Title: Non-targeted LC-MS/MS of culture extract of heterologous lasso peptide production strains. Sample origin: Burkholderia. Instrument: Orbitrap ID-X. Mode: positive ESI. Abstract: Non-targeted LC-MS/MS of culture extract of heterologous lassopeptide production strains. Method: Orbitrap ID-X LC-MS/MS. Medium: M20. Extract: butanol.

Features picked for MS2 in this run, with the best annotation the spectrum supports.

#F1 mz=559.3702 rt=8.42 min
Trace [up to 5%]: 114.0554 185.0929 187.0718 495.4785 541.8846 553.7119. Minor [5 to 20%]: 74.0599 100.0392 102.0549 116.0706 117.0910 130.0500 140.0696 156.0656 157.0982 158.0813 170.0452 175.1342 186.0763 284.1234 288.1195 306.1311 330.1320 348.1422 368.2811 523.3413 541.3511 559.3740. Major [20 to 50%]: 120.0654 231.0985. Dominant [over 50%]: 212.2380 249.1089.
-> C27H51N4O8+; most likely C27H50N4O8 as [M+H]+. No structure assigned. Likely class: Carboxylic acids and derivatives. (p = 0.95).
Peak formulas, by exact mass: 559.3740: C27H51N4O8+ (precursor) | 368.2811: C21H38NO4+ | 330.1320: C15H22O8+• | 288.1195: C11H18N3O6+ | 284.1234: C12H18N3O5+ | 249.1089: C9H17N2O6+ | 231.0985: C9H15N2O5+ | 212.2380: C14H30N+ | 187.0718: C7H11N2O4+ | 186.0763: C8H12NO4+ | 185.0929: C8H13N2O3+ | 170.0452: C7H8NO4+ | 158.0813: C7H12NO3+ | 156.0656: C7H10NO3+ | 130.0500: C5H8NO3+ | 120.0654: C4H10NO3+ | 117.0910: C6H13O2+ | 116.0706: C5H10NO2+ | 114.0554: C5H8NO2+ | 102.0549: C4H8NO2+ | 100.0392: C4H6NO2+ | 74.0599: C3H8NO+

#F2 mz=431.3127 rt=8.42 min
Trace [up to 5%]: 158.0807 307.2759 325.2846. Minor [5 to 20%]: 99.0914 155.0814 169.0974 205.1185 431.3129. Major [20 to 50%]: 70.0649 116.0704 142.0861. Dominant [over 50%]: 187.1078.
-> C22H43N2O6+; most likely C22H42N2O6 as [M+H]+. No structure assigned. Likely class: Carboxylic acids and derivatives. (p = 0.98).
Peak formulas, by exact mass: 431.3129: C22H43N2O6+ (precursor) | 325.2846: C19H37N2O2+ | 205.1185: C8H17N2O4+ | 187.1078: C8H15N2O3+ | 169.0974: C8H13N2O2+ | 158.0807: C7H12NO3+ | 155.0814: C7H11N2O2+ | 142.0861: C7H12NO2+ | 116.0704: C5H10NO2+ | 99.0914: C5H11N2+ | 70.0649: C4H8N+

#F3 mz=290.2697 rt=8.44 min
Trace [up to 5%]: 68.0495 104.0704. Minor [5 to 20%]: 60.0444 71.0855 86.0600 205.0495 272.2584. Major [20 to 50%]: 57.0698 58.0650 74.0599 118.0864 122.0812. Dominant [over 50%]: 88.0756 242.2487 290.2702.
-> C16H36NO3+; most likely C16H35NO3 as [M+H]+. No structure assigned. Likely class: Organonitrogen compounds. (p = 0.88).
Candidates for C16H35NO3 [M+H]+, with the chance of each: N,N-bis(2-hydroxyethyl)dodecan-1-amine oxide, CCCCCCCCCCCC[N+]([O-])(CCO)CCO 0.49 | none of these 0.51
Peak formulas, by exact mass: 290.2702: C16H36NO3+ (precursor) | 272.2584: C16H34NO2+ (H2O lost) | 242.2487: C15H32NO+ (CH4O2 lost) | 122.0812: C4H12NO3+ | 118.0864: C5H12NO2+ | 104.0704: C4H10NO2+ | 88.0756: C4H10NO+ | 86.0600: C4H8NO+ | 74.0599: C3H8NO+ | 71.0855: C5H11+ | 68.0495: C4H6N+ | 60.0444: C2H6NO+ | 58.0650: C3H8N+ | 57.0698: C4H9+

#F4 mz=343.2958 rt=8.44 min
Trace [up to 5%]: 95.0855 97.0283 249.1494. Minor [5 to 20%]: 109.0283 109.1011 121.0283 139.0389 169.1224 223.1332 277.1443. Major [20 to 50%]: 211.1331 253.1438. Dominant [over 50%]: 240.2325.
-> Composition C19H39N2O3+; not identified further. (p = 1.00).
Peak formulas, by exact mass: 240.2325: C15H30NO+ | 169.1224: C10H17O2+ | 139.0389: C7H7O3+ | 121.0283: C7H5O2+ | 109.1011: C8H13+ | 109.0283: C6H5O2+ | 97.0283: C5H5O2+ | 95.0855: C7H11+

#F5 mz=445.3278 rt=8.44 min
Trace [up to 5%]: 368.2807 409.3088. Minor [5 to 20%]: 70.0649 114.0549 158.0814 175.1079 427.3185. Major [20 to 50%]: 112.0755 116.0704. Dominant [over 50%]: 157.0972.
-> Ion formula probably C23H45N2O6+. (p = 0.51).
Peak formulas, by exact mass: 427.3185: C23H43N2O5+ (H2O lost) | 368.2807: C21H38NO4+ (C2H7NO2 lost) | 175.1079: C7H15N2O3+ | 158.0814: C7H12NO3+ | 157.0972: C7H13N2O2+ | 116.0704: C5H10NO2+ | 114.0549: C5H8NO2+ | 112.0755: C6H10NO+ | 70.0649: C4H8N+

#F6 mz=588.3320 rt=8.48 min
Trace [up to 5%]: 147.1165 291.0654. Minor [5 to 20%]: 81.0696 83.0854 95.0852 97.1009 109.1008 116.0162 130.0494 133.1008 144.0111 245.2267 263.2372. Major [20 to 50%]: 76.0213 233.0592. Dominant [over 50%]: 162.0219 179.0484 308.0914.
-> Composition C28H50N3O8S+; not identified further. Likely class: Carboxylic acids and derivatives. (p = 0.95).
Peak formulas, by exact mass: 263.2372: C18H31O+ | 245.2267: C18H29+ | 162.0219: C5H8NO3S+ | 147.1165: C11H15+ | 144.0111: C5H6NO2S+ | 133.1008: C10H13+ | 130.0494: C5H8NO3+ | 116.0162: C4H6NOS+ | 109.1008: C8H13+ | 97.1009: C7H13+ | 95.0852: C7H11+ | 83.0854: C6H11+ | 81.0696: C6H9+ | 76.0213: C2H6NS+

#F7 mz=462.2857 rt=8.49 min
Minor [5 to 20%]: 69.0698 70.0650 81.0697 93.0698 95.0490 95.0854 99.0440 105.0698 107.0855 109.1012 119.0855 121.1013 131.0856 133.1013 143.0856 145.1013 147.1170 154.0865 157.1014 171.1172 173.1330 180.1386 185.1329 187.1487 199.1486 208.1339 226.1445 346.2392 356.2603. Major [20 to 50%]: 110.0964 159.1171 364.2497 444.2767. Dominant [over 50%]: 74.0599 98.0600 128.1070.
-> Composition C26H40NO6+; not identified further. (p = 1.00).
Peak formulas, by exact mass: 364.2497: C21H34NO4+ (C5H6O2 lost) | 346.2392: C21H32NO3+ | 226.1445: C12H20NO3+ | 208.1339: C12H18NO2+ | 199.1486: C15H19+ | 187.1487: C14H19+ | 185.1329: C14H17+ | 180.1386: C11H18NO+ | 173.1330: C13H17+ | 171.1172: C13H15+ | 159.1171: C12H15+ | 157.1014: C12H13+ | 154.0865: C8H12NO2+ | 147.1170: C11H15+ | 145.1013: C11H13+ | 143.0856: C11H11+ | 133.1013: C10H13+ | 131.0856: C10H11+ | 128.1070: C7H14NO+ | 121.1013: C9H13+ | 119.0855: C9H11+ | 110.0964: C7H12N+ | 109.1012: C8H13+ | 107.0855: C8H11+ | 105.0698: C8H9+ | 99.0440: C5H7O2+ | 98.0600: C5H8NO+ | 95.0854: C7H11+ | 95.0490: C6H7O+ | 93.0698: C7H9+ | 81.0697: C6H9+ | 74.0599: C3H8NO+ | 70.0650: C4H8N+ | 69.0698: C5H9+

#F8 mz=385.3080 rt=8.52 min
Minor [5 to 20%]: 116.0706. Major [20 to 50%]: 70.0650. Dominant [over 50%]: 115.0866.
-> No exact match. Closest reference: FA 16:1 amide of ornithine ([M+H]+ 369.3112), shifted by +15.9949 (+O). 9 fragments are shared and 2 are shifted. Formula C21H40N2O4, [M+H]+. Likely change: an extra oxygen (hydroxylated or oxidized form).
Peak formulas, by exact mass: 116.0706: C5H10NO2+ | 115.0866: C5H11N2O+ | 70.0650: C4H8N+

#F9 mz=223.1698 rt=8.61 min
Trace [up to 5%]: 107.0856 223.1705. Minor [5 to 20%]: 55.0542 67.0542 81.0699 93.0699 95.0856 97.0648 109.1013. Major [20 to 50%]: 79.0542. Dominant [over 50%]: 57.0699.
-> Composition C14H23O2+; not identified further. (p = 1.00).
Peak formulas, by exact mass: 223.1705: C14H23O2+ (precursor) | 109.1013: C8H13+ | 107.0856: C8H11+ | 97.0648: C6H9O+ | 95.0856: C7H11+ | 93.0699: C7H9+ | 81.0699: C6H9+ | 79.0542: C6H7+ | 67.0542: C5H7+ | 57.0699: C4H9+ | 55.0542: C4H7+

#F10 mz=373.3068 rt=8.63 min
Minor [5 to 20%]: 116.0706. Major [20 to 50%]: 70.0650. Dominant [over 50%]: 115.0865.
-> C20H41N2O4+; most likely C20H40N2O4 as [M+H]+. No structure assigned. Likely class: Carboxylic acids and derivatives. (p = 1.00).
Peak formulas, by exact mass: 116.0706: C5H10NO2+ | 115.0865: C5H11N2O+ | 70.0650: C4H8N+

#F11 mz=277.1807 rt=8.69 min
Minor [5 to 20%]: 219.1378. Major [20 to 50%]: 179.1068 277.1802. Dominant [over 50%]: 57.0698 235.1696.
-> Composition C17H25O3+; not identified further. (p = 0.99).
Peak formulas, by exact mass: 277.1802: C17H25O3+ (precursor) | 235.1696: C15H23O2+ (C2H2O lost) | 219.1378: C14H19O2+ (C3H6O lost) | 179.1068: C11H15O2+ (C6H10O lost) | 57.0698: C4H9+

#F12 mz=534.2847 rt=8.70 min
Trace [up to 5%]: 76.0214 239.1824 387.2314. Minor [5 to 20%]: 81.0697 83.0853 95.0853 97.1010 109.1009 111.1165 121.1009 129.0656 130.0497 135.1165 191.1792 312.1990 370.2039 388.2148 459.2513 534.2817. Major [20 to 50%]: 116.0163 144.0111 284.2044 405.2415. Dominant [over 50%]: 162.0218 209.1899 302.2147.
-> C24H44N3O8S+; most likely C24H43N3O8S as [M+H]+. No structure assigned. Likely class: Carboxylic acids and derivatives. (p = 0.98).
Candidates for C24H43N3O8S [M+H]+, with the chance of each: CCCCCCCCCCCC(CC(=O)O)SCC(NC(=O)CCC(N)C(=O)O)C(=O)NCC(=O)O (in silico) 0.13 | CCCCCCCCCCC(O)C(CC=O)SCC(NC(=O)CCC(N)C(=O)O)C(=O)NCC(=O)O 0.06 | none of these 0.81
Peak formulas, by exact mass: 534.2817: C24H44N3O8S+ (precursor) | 459.2513: C22H39N2O6S+ (C2H5NO2 lost) | 405.2415: C19H37N2O5S+ | 388.2148: C19H34NO5S+ | 387.2314: C19H35N2O4S+ | 370.2039: C19H32NO4S+ | 312.1990: C17H30NO2S+ | 302.2147: C16H32NO2S+ | 284.2044: C16H30NOS+ | 239.1824: C15H27S+ | 209.1899: C14H25O+ | 191.1792: C14H23+ | 162.0218: C5H8NO3S+ | 144.0111: C5H6NO2S+ | 135.1165: C10H15+ | 130.0497: C5H8NO3+ | 129.0656: C5H9N2O2+ | 121.1009: C9H13+ | 116.0163: C4H6NOS+ | 111.1165: C8H15+ | 109.1009: C8H13+ | 97.1010: C7H13+ | 95.0853: C7H11+ | 83.0853: C6H11+ | 81.0697: C6H9+ | 76.0214: C2H6NS+
